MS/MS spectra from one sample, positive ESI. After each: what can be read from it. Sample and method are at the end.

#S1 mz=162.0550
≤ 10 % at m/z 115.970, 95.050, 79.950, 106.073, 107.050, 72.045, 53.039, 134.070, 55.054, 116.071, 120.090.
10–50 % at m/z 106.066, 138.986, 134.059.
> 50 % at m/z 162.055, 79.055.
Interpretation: The ion is C9H8NO2+. RT = 7.1 min.
Peak formulas, by exact mass: 53.039 = C4H5+ | 79.055 = C6H7+ (C3HNO2 lost) | 95.050 = C6H7O+ (C3HNO lost) | 106.066 = C7H8N+ (C2O2 lost) | 107.050 = C7H7O+ (C2HNO lost) | 162.055 = precursor

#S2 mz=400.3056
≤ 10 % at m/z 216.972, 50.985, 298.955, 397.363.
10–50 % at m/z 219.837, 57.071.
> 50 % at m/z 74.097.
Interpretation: The ion is C22H42NO5+. RT = 7.3 min.
Peak formulas, by exact mass: 57.071 = C4H9+ | 74.097 = C4H12N+

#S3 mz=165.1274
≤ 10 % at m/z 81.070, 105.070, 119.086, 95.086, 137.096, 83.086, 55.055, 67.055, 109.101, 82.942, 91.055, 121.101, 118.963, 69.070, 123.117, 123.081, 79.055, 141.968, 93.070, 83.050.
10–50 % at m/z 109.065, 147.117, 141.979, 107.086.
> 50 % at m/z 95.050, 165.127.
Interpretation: The ion is C11H17O+. RT = 7.1 min.
Peak formulas, by exact mass: 55.055 = C4H7+ | 67.055 = C5H7+ (C6H10O lost) | 81.070 = C6H9+ (C5H8O lost) | 83.086 = C6H11+ (C5H6O lost) | 95.050 = C6H7O+ (C5H10 lost) | 95.086 = C7H11+ (C4H6O lost) | 105.070 = C8H9+ (C3H8O lost) | 107.086 = C8H11+ (C3H6O lost) | 109.065 = C7H9O+ (C4H8 lost) | 119.086 = C9H11+ (C2H6O lost) | 137.096 = C9H13O+ (C2H4 lost) | 147.117 = C11H15+ (H2O lost) | 165.127 = precursor

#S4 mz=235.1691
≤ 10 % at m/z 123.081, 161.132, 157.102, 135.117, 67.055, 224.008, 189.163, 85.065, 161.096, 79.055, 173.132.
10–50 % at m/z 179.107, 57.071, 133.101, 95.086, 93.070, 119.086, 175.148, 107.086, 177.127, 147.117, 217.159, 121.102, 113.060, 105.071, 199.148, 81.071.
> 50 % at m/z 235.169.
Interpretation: The ion is C15H23O2+. RT = 7.2 min.
Peak formulas, by exact mass: 57.071 = C4H9+ | 67.055 = C5H7+ | 79.055 = C6H7+ | 81.071 = C6H9+ | 85.065 = C5H9O+ | 93.070 = C7H9+ | 95.086 = C7H11+ | 105.071 = C8H9+ | 107.086 = C8H11+ | 113.060 = C6H9O2+ | 119.086 = C9H11+ | 121.102 = C9H13+ | 123.081 = C8H11O+ | 133.101 = C10H13+ | 135.117 = C10H15+ | 147.117 = C11H15+ (C4H8O2 lost) | 157.102 = C12H13+ (C3H10O2 lost) | 161.096 = C11H13O+ (C4H10O lost) | 173.132 = C13H17+ (C2H6O2 lost) | 175.148 = C13H19+ (C2H4O2 lost) | 177.127 = C12H17O+ (C3H6O lost) | 179.107 = C11H15O2+ (C4H8 lost) | 199.148 = C15H19+ (2 H2O lost) | 217.159 = C15H21O+ (H2O lost) | 235.169 = precursor

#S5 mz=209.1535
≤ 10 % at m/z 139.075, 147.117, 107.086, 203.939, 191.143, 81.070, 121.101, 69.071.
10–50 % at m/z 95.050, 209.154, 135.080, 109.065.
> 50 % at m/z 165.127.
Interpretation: The ion is C13H21O2+. RT = 7.2 min.
Peak formulas, by exact mass: 95.050 = C6H7O+ | 107.086 = C8H11+ | 109.065 = C7H9O+ | 135.080 = C9H11O+ (C4H10O lost) | 139.075 = C8H11O2+ (C5H10 lost) | 147.117 = C11H15+ (C2H6O2 lost) | 165.127 = C11H17O+ (C2H4O lost) | 209.154 = precursor

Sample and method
Organism: Nostoc sp. PCC 7120
MS platform: Q Exactive HF
Preparation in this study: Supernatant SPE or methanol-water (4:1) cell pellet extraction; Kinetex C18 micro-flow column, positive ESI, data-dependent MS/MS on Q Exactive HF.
Sample: extract: solid-phase extraction of supernatant; material: culture supernatant (SPE); method: C18 reverse phase, positive ESI, Q Exactive HF
Study: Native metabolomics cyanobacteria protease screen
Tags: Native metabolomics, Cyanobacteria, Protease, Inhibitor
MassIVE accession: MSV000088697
